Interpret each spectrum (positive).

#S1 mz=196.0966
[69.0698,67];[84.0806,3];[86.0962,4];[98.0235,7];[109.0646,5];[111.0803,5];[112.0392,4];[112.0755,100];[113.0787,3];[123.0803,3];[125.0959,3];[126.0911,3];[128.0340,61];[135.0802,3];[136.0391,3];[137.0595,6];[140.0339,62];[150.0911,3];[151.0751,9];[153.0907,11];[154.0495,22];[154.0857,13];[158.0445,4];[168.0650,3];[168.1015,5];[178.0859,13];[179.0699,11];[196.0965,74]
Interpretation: Composition C10H14NO3+; not identified further. RT 3.1 min.
Annotated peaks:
m/z 196.0965 precursor
m/z 179.0699 C10H11O3+ (loss of NH3)
m/z 178.0859 C10H12NO2+ (loss of H2O)
m/z 168.1015 C9H14NO2+ (loss of CO)
m/z 154.0857 C8H12NO2+ (loss of C2H2O)
m/z 154.0495 C7H8NO3+ (loss of C3H6)
m/z 153.0907 C9H13O2+ (loss of HNCO)
m/z 151.0751 C9H11O2+ (loss of CH3NO)
m/z 140.0339 C6H6NO3+ (loss of C4H8)
m/z 137.0595 C8H9O2+ (loss of C2H5NO)
m/z 128.0340 C5H6NO3+ (loss of C5H8)
m/z 112.0755 C6H10NO+ (loss of C4H4O2)
m/z 112.0392 C5H6NO2+ (loss of C5H8O)
m/z 111.0803 C7H11O+ (loss of C3H3NO2)
m/z 109.0646 C7H9O+ (loss of C3H5NO2)
m/z 98.0235 C4H4NO2+ (loss of C6H10O)
m/z 69.0698 C5H9+

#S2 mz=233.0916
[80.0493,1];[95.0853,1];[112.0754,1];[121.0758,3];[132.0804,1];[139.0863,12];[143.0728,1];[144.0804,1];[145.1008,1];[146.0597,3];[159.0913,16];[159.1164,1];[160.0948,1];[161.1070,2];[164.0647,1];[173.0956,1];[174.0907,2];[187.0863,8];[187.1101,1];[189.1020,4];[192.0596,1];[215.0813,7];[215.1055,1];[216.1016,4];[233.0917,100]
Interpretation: Ion C12H13N2O3+, likely [M+H]+ of C12H12N2O3; structure open. RT 3.2 min.
Annotated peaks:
m/z 233.0917 precursor
m/z 215.0813 C12H11N2O2+ (loss of H2O)
m/z 189.1020 C11H13N2O+ (loss of CO2)
m/z 187.0863 C11H11N2O+ (loss of CH2O2)
m/z 174.0907 C11H12NO+ (loss of CHNO2)
m/z 161.1070 C10H13N2+ (loss of C2O3)
m/z 159.0913 C10H11N2+ (loss of C2H2O3)
m/z 146.0597 C9H8NO+ (loss of C3H5NO2)
m/z 144.0804 C10H10N+ (loss of C2H3NO3)
m/z 132.0804 C9H10N+
m/z 121.0758 C7H9N2+
m/z 112.0754 C6H10NO+
m/z 80.0493 C5H6N+

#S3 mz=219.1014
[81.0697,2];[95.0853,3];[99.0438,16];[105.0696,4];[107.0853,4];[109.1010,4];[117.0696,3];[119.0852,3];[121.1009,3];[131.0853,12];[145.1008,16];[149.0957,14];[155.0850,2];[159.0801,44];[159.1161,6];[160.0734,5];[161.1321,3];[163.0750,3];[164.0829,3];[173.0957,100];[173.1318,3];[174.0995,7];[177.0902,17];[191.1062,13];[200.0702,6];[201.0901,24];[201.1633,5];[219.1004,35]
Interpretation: Composition C13H15O3+; not identified further. RT 3.4 min.
Annotated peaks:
m/z 219.1004 precursor
m/z 201.0901 C13H13O2+ (loss of H2O)
m/z 191.1062 C12H15O2+ (loss of CO)
m/z 177.0902 C11H13O2+ (loss of C2H2O)
m/z 173.0957 C12H13O+ (loss of CH2O2)
m/z 159.0801 C11H11O+ (loss of C2H4O2)
m/z 149.0957 C10H13O+ (loss of C3H2O2)
m/z 145.1008 C11H13+ (loss of C2H2O3)
m/z 131.0853 C10H11+ (loss of C3H4O3)
m/z 99.0438 C5H7O2+

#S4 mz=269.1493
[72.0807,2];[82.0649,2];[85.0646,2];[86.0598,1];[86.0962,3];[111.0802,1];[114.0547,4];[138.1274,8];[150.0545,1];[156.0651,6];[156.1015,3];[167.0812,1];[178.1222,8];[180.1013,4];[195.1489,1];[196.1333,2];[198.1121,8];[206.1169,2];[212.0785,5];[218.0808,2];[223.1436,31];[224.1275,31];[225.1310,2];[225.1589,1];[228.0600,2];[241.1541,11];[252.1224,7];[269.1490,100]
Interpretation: Best ion formula, uncertain: C13H21N2O4+. RT 3.4 min.
Annotated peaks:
m/z 269.1490 precursor
m/z 252.1224 C13H18NO4+ (loss of NH3)
m/z 241.1541 C12H21N2O3+ (loss of CO)
m/z 225.1589 C12H21N2O2+ (loss of CO2)
m/z 224.1275 C12H18NO3+ (loss of CH3NO)
m/z 223.1436 C12H19N2O2+ (loss of CH2O2)
m/z 212.0785 C9H12N2O4+•
m/z 206.1169 C12H16NO2+ (loss of CH5NO2)
m/z 198.1121 C10H16NO3+ (loss of C3H5NO)
m/z 196.1333 C11H18NO2+ (loss of C2H3NO2)
m/z 195.1489 C11H19N2O+ (loss of C2H2O3)
m/z 180.1013 C10H14NO2+ (loss of C3H7NO2)
m/z 178.1222 C11H16NO+ (loss of C2H5NO3)
m/z 167.0812 C8H11N2O2+
m/z 156.1015 C8H14NO2+
m/z 156.0651 C7H10NO3+
m/z 150.0545 C8H8NO2+
m/z 138.1274 C9H16N+
m/z 114.0547 C5H8NO2+
m/z 86.0962 C5H12N+
m/z 85.0646 C5H9O+
m/z 82.0649 C5H8N+
m/z 72.0807 C4H10N+

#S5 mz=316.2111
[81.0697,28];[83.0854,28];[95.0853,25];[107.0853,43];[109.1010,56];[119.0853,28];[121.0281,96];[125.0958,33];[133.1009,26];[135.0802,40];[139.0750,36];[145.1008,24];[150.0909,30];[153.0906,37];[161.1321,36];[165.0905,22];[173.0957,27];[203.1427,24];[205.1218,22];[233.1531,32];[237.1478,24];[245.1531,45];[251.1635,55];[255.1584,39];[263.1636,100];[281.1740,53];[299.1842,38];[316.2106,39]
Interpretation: Composition C16H30NO5+; not identified further. RT 3.4 min.
Annotated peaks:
m/z 316.2106 precursor
m/z 299.1842 C16H27O5+ (loss of NH3)
m/z 281.1740 C16H25O4+ (loss of H2O + NH3)
m/z 263.1636 C16H23O3+ (loss of 2 H2O + NH3)
m/z 255.1584 C14H23O4+ (loss of C2H7NO)
m/z 251.1635 C15H23O3+ (loss of CH7NO2)
m/z 245.1531 C16H21O2+ (loss of H9NO3)
m/z 237.1478 C14H21O3+ (loss of C2H9NO2)
m/z 233.1531 C15H21O2+ (loss of CH9NO3)
m/z 205.1218 C13H17O2+
m/z 203.1427 C14H19O+
m/z 173.0957 C12H13O+
m/z 165.0905 C10H13O2+
m/z 161.1321 C12H17+
m/z 153.0906 C9H13O2+
m/z 150.0909 C9H12NO+
m/z 145.1008 C11H13+
m/z 139.0750 C8H11O2+
m/z 135.0802 C9H11O+
m/z 133.1009 C10H13+
m/z 125.0958 C8H13O+
m/z 121.0281 C7H5O2+
m/z 119.0853 C9H11+
m/z 109.1010 C8H13+
m/z 107.0853 C8H11+
m/z 95.0853 C7H11+
m/z 83.0854 C6H11+
m/z 81.0697 C6H9+

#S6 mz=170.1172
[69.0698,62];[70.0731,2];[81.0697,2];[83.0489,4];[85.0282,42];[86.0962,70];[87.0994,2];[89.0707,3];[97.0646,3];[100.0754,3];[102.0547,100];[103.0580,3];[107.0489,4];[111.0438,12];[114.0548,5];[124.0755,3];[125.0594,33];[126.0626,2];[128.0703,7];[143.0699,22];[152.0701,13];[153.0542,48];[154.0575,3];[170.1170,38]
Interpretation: Composition C9H16NO2+; not identified further. RT 3.3 min.
Annotated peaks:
m/z 170.1170 precursor
m/z 128.0703 C6H10NO2+ (loss of C3H6)
m/z 125.0594 C7H9O2+ (loss of C2H7N)
m/z 114.0548 C5H8NO2+ (loss of C4H8)
m/z 111.0438 C6H7O2+ (loss of C3H9N)
m/z 107.0489 C7H7O+ (loss of C2H9NO)
m/z 102.0547 C4H8NO2+ (loss of C5H8)
m/z 86.0962 C5H12N+ (loss of C4H4O2)
m/z 85.0282 C4H5O2+ (loss of C5H11N)
m/z 83.0489 C5H7O+ (loss of C4H9NO)
m/z 69.0698 C5H9+

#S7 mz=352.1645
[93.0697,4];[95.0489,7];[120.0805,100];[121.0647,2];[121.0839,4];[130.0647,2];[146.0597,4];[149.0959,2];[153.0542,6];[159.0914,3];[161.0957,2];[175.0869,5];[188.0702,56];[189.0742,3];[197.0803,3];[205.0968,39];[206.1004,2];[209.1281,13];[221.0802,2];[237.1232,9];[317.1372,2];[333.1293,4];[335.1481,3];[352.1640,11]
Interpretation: Formula C20H21N3O3, ion [M+H]+. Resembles H-phe-trp-oh ([nH]1cc(CC(NC(=O)C(N)Cc2ccccc2)C(=O)O)c2ccccc12) but not peak for peak; possibly an isomer. RT 3.3 min.
Annotated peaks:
m/z 352.1640 precursor
m/z 205.0968 C11H13N2O2+
m/z 188.0702 C11H10NO2+
m/z 175.0869 C10H11N2O+
m/z 159.0914 C10H11N2+
m/z 146.0597 C9H8NO+
m/z 130.0647 C9H8N+
m/z 120.0805 C8H10N+

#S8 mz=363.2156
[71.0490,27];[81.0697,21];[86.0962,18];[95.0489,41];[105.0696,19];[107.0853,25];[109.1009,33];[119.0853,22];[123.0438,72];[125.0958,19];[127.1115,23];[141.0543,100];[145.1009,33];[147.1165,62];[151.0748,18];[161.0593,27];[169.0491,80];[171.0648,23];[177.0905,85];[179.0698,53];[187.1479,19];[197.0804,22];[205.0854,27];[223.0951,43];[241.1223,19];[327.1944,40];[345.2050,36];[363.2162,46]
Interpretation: Formula only (level 4): ion C21H31O5+; adduct uncertain. RT 3.4 min.
Annotated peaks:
m/z 363.2162 precursor
m/z 345.2050 C21H29O4+ (loss of H2O)
m/z 327.1944 C21H27O3+ (loss of 2 H2O)
m/z 223.0951 C12H15O4+
m/z 205.0854 C12H13O3+
m/z 197.0804 C10H13O4+
m/z 187.1479 C14H19+
m/z 179.0698 C10H11O3+
m/z 177.0905 C11H13O2+
m/z 171.0648 C8H11O4+
m/z 169.0491 C8H9O4+
m/z 161.0593 C10H9O2+
m/z 151.0748 C9H11O2+
m/z 147.1165 C11H15+
m/z 145.1009 C11H13+
m/z 141.0543 C7H9O3+
m/z 127.1115 C8H15O+
m/z 125.0958 C8H13O+
m/z 123.0438 C7H7O2+
m/z 119.0853 C9H11+
m/z 109.1009 C8H13+
m/z 107.0853 C8H11+
m/z 105.0696 C8H9+
m/z 95.0489 C6H7O+
m/z 81.0697 C6H9+
m/z 71.0490 C4H7O+

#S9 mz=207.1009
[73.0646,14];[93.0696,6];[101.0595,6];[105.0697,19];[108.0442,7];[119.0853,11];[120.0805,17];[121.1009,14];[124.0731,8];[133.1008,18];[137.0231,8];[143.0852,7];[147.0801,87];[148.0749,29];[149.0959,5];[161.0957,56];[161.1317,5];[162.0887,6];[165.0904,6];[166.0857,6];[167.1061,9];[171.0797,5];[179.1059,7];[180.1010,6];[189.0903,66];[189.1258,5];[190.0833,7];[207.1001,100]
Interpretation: The ion is best explained as C12H15O3+. RT 3.2 min.
Annotated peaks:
m/z 207.1001 precursor
m/z 189.0903 C12H13O2+ (loss of H2O)
m/z 179.1059 C11H15O2+ (loss of CO)
m/z 171.0797 C12H11O+ (loss of 2 H2O)
m/z 165.0904 C10H13O2+ (loss of C2H2O)
m/z 161.0957 C11H13O+ (loss of CH2O2)
m/z 149.0959 C10H13O+ (loss of C2H2O2)
m/z 147.0801 C10H11O+ (loss of C2H4O2)
m/z 143.0852 C11H11+ (loss of CH2O2 + H2O)
m/z 137.0231 C7H5O3+ (loss of C5H10)
m/z 133.1008 C10H13+ (loss of C2H2O3)
m/z 119.0853 C9H11+ (loss of C3H4O3)
m/z 105.0697 C8H9+
m/z 101.0595 C5H9O2+
m/z 93.0696 C7H9+
m/z 73.0646 C4H9O+

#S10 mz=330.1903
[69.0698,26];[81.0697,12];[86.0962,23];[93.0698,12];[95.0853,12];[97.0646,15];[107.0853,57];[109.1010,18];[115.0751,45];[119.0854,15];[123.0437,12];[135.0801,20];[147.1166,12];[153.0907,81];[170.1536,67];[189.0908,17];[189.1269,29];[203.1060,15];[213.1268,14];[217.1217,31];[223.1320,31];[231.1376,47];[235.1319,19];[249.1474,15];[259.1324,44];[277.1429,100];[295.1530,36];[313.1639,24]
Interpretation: Composition C16H28NO6+; not identified further. RT 3.4 min.
Annotated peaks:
m/z 313.1639 C16H25O6+ (loss of NH3)
m/z 295.1530 C16H23O5+ (loss of H2O + NH3)
m/z 277.1429 C16H21O4+ (loss of 2 H2O + NH3)
m/z 259.1324 C16H19O3+ (loss of H9NO3)
m/z 249.1474 C15H21O3+ (loss of CH7NO3)
m/z 235.1319 C14H19O3+ (loss of C2H9NO3)
m/z 231.1376 C15H19O2+ (loss of CH9NO4)
m/z 223.1320 C13H19O3+
m/z 217.1217 C14H17O2+
m/z 213.1268 C15H17O+
m/z 203.1060 C13H15O2+
m/z 189.1269 C13H17O+
m/z 170.1536 C10H20NO+
m/z 153.0907 C9H13O2+
m/z 147.1166 C11H15+
m/z 135.0801 C9H11O+
m/z 123.0437 C7H7O2+
m/z 119.0854 C9H11+
m/z 115.0751 C6H11O2+
m/z 109.1010 C8H13+
m/z 107.0853 C8H11+
m/z 97.0646 C6H9O+
m/z 95.0853 C7H11+
m/z 93.0698 C7H9+
m/z 81.0697 C6H9+
m/z 69.0698 C5H9+

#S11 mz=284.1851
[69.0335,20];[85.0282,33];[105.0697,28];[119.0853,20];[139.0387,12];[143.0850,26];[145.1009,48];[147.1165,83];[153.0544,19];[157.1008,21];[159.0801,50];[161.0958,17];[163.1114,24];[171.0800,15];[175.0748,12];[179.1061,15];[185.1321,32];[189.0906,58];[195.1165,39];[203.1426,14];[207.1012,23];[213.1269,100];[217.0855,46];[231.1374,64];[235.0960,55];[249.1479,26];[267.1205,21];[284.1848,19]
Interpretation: Ion C15H26NO4+, likely [M+NH4]+ of C15H22O4; structure open. RT 3.2 min.
Annotated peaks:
m/z 284.1848 precursor
m/z 249.1479 C15H21O3+ (loss of H2O + NH3)
m/z 231.1374 C15H19O2+ (loss of 2 H2O + NH3)
m/z 213.1269 C15H17O+ (loss of H9NO3)
m/z 207.1012 C12H15O3+ (loss of C3H11NO)
m/z 203.1426 C14H19O+ (loss of CH7NO3)
m/z 195.1165 C15H15+ (loss of H11NO4)
m/z 189.0906 C12H13O2+ (loss of C3H13NO2)
m/z 185.1321 C14H17+ (loss of CH9NO4)
m/z 179.1061 C11H15O2+
m/z 171.0800 C12H11O+
m/z 163.1114 C11H15O+
m/z 157.1008 C12H13+
m/z 153.0544 C8H9O3+
m/z 147.1165 C11H15+
m/z 145.1009 C11H13+
m/z 143.0850 C11H11+
m/z 139.0387 C7H7O3+
m/z 119.0853 C9H11+
m/z 105.0697 C8H9+
m/z 85.0282 C4H5O2+
m/z 69.0335 C4H5O+

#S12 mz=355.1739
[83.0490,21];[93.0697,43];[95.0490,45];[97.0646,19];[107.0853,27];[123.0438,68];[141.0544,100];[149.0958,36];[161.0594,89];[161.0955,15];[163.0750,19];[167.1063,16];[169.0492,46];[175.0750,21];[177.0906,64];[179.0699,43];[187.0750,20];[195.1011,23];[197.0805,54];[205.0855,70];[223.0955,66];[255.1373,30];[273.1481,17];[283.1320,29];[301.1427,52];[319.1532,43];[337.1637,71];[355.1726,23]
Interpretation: Ion C18H27O7+, likely [M+H]+ of C18H26O7; structure open. RT 3.2 min.
Annotated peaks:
m/z 355.1726 precursor
m/z 337.1637 C18H25O6+ (loss of H2O)
m/z 319.1532 C18H23O5+ (loss of 2 H2O)
m/z 301.1427 C18H21O4+ (loss of 3 H2O)
m/z 283.1320 C18H19O3+ (loss of H8O4)
m/z 273.1481 C17H21O3+ (loss of CH6O4)
m/z 255.1373 C17H19O2+
m/z 223.0955 C12H15O4+
m/z 205.0855 C12H13O3+
m/z 197.0805 C10H13O4+
m/z 195.1011 C11H15O3+
m/z 187.0750 C12H11O2+
m/z 179.0699 C10H11O3+
m/z 177.0906 C11H13O2+
m/z 175.0750 C11H11O2+
m/z 169.0492 C8H9O4+
m/z 167.1063 C10H15O2+
m/z 163.0750 C10H11O2+
m/z 161.0955 C11H13O+
m/z 161.0594 C10H9O2+
m/z 149.0958 C10H13O+
m/z 141.0544 C7H9O3+
m/z 123.0438 C7H7O2+
m/z 107.0853 C8H11+
m/z 97.0646 C6H9O+
m/z 95.0490 C6H7O+
m/z 93.0697 C7H9+
m/z 83.0490 C5H7O+

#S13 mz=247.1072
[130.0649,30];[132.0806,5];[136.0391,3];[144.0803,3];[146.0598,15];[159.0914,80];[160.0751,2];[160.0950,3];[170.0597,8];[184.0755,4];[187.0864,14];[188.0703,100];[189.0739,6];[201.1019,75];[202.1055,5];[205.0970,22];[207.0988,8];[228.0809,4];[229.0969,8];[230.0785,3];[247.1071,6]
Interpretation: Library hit: N-Acetyltryptophan; C13H14N2O3; [M+H]+; CC(=O)NC(Cc1c[nH]c2ccccc12)C(=O)O. No standard was run, so an isomer is possible. RT 3.1 min.
Annotated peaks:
m/z 247.1071 precursor
m/z 229.0969 C13H13N2O2+ (loss of H2O)
m/z 205.0970 C11H13N2O2+ (loss of C2H2O)
m/z 201.1019 C12H13N2O+ (loss of CH2O2)
m/z 188.0703 C11H10NO2+ (piece *C(Cc1c[nH]c2ccccc12)C(=O)O)
m/z 187.0864 C11H11N2O+ (loss of C2H4O2)
m/z 184.0755 C12H10NO+ (loss of CH5NO2)
m/z 170.0597 C11H8NO+ (loss of C2H7NO2)
m/z 160.0751 C10H10NO+ (loss of C3H5NO2)
m/z 159.0914 C10H11N2+ tryptophan immonium
m/z 146.0598 C9H8NO+
m/z 144.0803 C10H10N+
m/z 132.0806 C9H10N+ (piece *Cc1c[nH]c2ccccc12)
m/z 130.0649 C9H8N+ indolylmethyl (quinolinium)

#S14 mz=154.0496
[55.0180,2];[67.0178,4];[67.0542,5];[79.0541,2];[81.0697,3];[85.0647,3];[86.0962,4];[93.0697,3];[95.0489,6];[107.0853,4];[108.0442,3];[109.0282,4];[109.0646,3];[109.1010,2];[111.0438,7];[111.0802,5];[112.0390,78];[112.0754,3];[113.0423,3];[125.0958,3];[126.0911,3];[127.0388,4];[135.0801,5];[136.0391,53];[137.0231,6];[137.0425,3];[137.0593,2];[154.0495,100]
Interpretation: Composition C7H8NO3+; not identified further. RT 3.1 min.
Annotated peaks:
m/z 154.0495 precursor
m/z 137.0231 C7H5O3+ (loss of NH3)
m/z 136.0391 C7H6NO2+ (loss of H2O)
m/z 127.0388 C6H7O3+ (loss of HCN)
m/z 112.0390 C5H6NO2+ (loss of C2H2O)
m/z 111.0438 C6H7O2+ (loss of HNCO)
m/z 109.0282 C6H5O2+ (loss of CH3NO)
m/z 95.0489 C6H7O+ (loss of CHNO2)
m/z 67.0542 C5H7+ (loss of C2HNO3)
m/z 67.0178 C4H3O+ (loss of C3H5NO2)

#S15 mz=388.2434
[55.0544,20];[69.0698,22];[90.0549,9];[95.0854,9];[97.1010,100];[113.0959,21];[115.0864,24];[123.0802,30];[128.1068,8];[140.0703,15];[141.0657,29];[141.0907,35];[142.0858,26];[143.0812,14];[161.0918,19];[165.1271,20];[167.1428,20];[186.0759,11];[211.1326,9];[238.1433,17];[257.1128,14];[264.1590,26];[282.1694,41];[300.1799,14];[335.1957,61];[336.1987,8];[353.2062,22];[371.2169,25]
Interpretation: Ion C18H34N3O6+, likely [M+NH4]+ of C18H30N2O6; structure open. RT 3.2 min.
Annotated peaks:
m/z 371.2169 C18H31N2O6+ (loss of NH3)
m/z 353.2062 C18H29N2O5+ (loss of H2O + NH3)
m/z 335.1957 C18H27N2O4+ (loss of 2 H2O + NH3)
m/z 300.1799 C15H26NO5+ (loss of C3H8N2O)
m/z 282.1694 C15H24NO4+
m/z 264.1590 C15H22NO3+
m/z 257.1128 C11H17N2O5+
m/z 238.1433 C13H20NO3+
m/z 211.1326 C12H19O3+
m/z 186.0759 C8H12NO4+
m/z 167.1428 C11H19O+
m/z 165.1271 C11H17O+
m/z 161.0918 C6H13N2O3+
m/z 143.0812 C6H11N2O2+
m/z 142.0858 C7H12NO2+
m/z 141.0907 C8H13O2+
m/z 141.0657 C6H9N2O2+
m/z 140.0703 C7H10NO2+
m/z 128.1068 C7H14NO+
m/z 123.0802 C8H11O+
m/z 115.0864 C5H11N2O+
m/z 113.0959 C7H13O+
m/z 97.1010 C7H13+
m/z 95.0854 C7H11+
m/z 90.0549 C3H8NO2+
m/z 69.0698 C5H9+
m/z 55.0544 C4H7+

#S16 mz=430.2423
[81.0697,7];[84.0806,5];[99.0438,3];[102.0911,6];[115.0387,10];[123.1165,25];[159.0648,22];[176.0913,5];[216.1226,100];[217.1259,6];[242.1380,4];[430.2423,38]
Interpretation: Composition C21H36NO8+; not identified further. RT 3.3 min.
Annotated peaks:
m/z 430.2423 precursor
m/z 242.1380 C12H20NO4+
m/z 216.1226 C10H18NO4+
m/z 176.0913 C7H14NO4+
m/z 159.0648 C7H11O4+
m/z 123.1165 C9H15+
m/z 115.0387 C5H7O3+
m/z 102.0911 C5H12NO+
m/z 84.0806 C5H10N+
m/z 81.0697 C6H9+

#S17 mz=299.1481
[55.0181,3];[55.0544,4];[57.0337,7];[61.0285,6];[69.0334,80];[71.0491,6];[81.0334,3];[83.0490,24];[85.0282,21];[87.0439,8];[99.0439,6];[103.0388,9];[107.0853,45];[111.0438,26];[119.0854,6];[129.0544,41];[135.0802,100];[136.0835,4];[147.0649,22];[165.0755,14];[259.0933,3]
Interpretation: Ion C15H23O6+, likely [M+H]+ of C15H22O6; structure open. RT 3.3 min.
Annotated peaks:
m/z 165.0755 C6H13O5+
m/z 147.0649 C6H11O4+
m/z 135.0802 C9H11O+
m/z 129.0544 C6H9O3+
m/z 119.0854 C9H11+
m/z 111.0438 C6H7O2+
m/z 107.0853 C8H11+
m/z 103.0388 C4H7O3+
m/z 99.0439 C5H7O2+
m/z 87.0439 C4H7O2+
m/z 85.0282 C4H5O2+
m/z 83.0490 C5H7O+
m/z 71.0491 C4H7O+
m/z 69.0334 C4H5O+
m/z 61.0285 C2H5O2+
m/z 57.0337 C3H5O+
Possible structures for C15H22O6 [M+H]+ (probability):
Cc1ccc(C2OCC(O)C(C(O)C(O)CO)O2)cc1C (0.14)
Cc1ccc(C2OC(CO)C(O)C(C(O)CO)O2)cc1C (0.11)
Cc1ccc(C2OCC(O)C(C(O)C(O)CO)O2)c(C)c1 (0.05)
other (0.70)

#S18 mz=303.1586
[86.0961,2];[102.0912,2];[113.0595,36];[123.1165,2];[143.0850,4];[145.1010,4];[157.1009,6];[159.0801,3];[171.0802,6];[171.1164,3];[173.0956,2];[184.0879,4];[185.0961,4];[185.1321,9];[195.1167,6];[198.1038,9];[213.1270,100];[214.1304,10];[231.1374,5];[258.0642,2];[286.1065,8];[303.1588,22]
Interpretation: Composition C18H23O4+; not identified further. RT 3.2 min.
Annotated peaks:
m/z 303.1588 precursor
m/z 231.1374 C15H19O2+ (loss of C3H4O2)
m/z 213.1270 C15H17O+ (loss of C3H6O3)
m/z 195.1167 C15H15+
m/z 185.1321 C14H17+
m/z 171.0802 C12H11O+
m/z 157.1009 C12H13+
m/z 143.0850 C11H11+
m/z 113.0595 C6H9O2+

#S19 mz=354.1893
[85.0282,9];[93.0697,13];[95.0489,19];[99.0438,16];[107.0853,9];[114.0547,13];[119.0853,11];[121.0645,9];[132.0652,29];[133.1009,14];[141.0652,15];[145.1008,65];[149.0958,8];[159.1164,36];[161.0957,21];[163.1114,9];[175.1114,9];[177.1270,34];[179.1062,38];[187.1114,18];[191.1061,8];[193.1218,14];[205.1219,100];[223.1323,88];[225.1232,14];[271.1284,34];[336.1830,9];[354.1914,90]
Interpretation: Composition C18H28NO6+; not identified further. RT 3.4 min.
Annotated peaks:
m/z 354.1914 precursor
m/z 223.1323 C13H19O3+
m/z 205.1219 C13H17O2+
m/z 193.1218 C12H17O2+
m/z 191.1061 C12H15O2+
m/z 187.1114 C13H15O+
m/z 179.1062 C11H15O2+
m/z 177.1270 C12H17O+
m/z 175.1114 C12H15O+
m/z 163.1114 C11H15O+
m/z 161.0957 C11H13O+
m/z 159.1164 C12H15+
m/z 149.0958 C10H13O+
m/z 145.1008 C11H13+
m/z 133.1009 C10H13+
m/z 132.0652 C5H10NO3+
m/z 121.0645 C8H9O+
m/z 119.0853 C9H11+
m/z 114.0547 C5H8NO2+
m/z 107.0853 C8H11+
m/z 99.0438 C5H7O2+
m/z 95.0489 C6H7O+
m/z 93.0697 C7H9+
m/z 85.0282 C4H5O2+

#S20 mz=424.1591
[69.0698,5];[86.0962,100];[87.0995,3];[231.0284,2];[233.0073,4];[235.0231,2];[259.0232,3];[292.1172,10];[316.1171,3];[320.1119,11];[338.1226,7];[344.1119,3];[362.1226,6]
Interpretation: Ion C20H26NO9+, likely [M+H]+ of C20H25NO9; structure open. RT 3.4 min.
Annotated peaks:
m/z 362.1226 C18H20NO7+ (loss of C2H6O2)
m/z 338.1226 C16H20NO7+ (loss of C4H6O2)
m/z 320.1119 C16H18NO6+
m/z 292.1172 C15H18NO5+
m/z 86.0962 C5H12N+
m/z 69.0698 C5H9+

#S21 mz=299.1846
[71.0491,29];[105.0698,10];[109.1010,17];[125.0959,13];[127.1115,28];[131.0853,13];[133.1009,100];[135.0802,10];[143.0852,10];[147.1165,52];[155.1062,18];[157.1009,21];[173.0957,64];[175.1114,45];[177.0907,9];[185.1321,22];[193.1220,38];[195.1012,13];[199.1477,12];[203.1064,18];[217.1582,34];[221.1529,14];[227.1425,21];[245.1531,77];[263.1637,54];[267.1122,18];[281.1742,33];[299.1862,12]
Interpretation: Composition C16H27O5+; not identified further. RT 3.2 min.
Annotated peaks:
m/z 299.1862 precursor
m/z 281.1742 C16H25O4+ (loss of H2O)
m/z 263.1637 C16H23O3+ (loss of 2 H2O)
m/z 245.1531 C16H21O2+ (loss of 3 H2O)
m/z 227.1425 C16H19O+ (loss of H8O4)
m/z 221.1529 C14H21O2+ (loss of C2H6O3)
m/z 217.1582 C15H21O+ (loss of CH6O4)
m/z 203.1064 C13H15O2+ (loss of C3H12O3)
m/z 199.1477 C15H19+
m/z 195.1012 C11H15O3+
m/z 193.1220 C12H17O2+
m/z 185.1321 C14H17+
m/z 157.1009 C12H13+
m/z 155.1062 C9H15O2+
m/z 147.1165 C11H15+
m/z 143.0852 C11H11+
m/z 135.0802 C9H11O+
m/z 133.1009 C10H13+
m/z 131.0853 C10H11+
m/z 127.1115 C8H15O+
m/z 125.0959 C8H13O+
m/z 109.1010 C8H13+
m/z 105.0698 C8H9+
m/z 71.0491 C4H7O+

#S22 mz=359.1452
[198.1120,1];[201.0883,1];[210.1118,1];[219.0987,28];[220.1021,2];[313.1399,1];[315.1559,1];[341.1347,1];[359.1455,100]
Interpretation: Ion C18H24NaO6+, likely [M+Na]+ of C18H24O6; structure open. RT 3.2 min.
Annotated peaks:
m/z 359.1455 precursor
m/z 313.1399 C17H22NaO4+ (loss of CH2O2)
m/z 219.0987 C11H16NaO3+

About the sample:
Species: Alternaria
Acquired on: Q Exactive
Study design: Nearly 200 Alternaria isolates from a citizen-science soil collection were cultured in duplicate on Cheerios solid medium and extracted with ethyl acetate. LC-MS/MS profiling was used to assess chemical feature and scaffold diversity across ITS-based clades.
Material: fungal culture extract
Time: 3 weeks
Method: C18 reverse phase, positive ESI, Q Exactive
Extract: ethyl acetate
Dataset: Chemical and Genetic Fungal Diversity
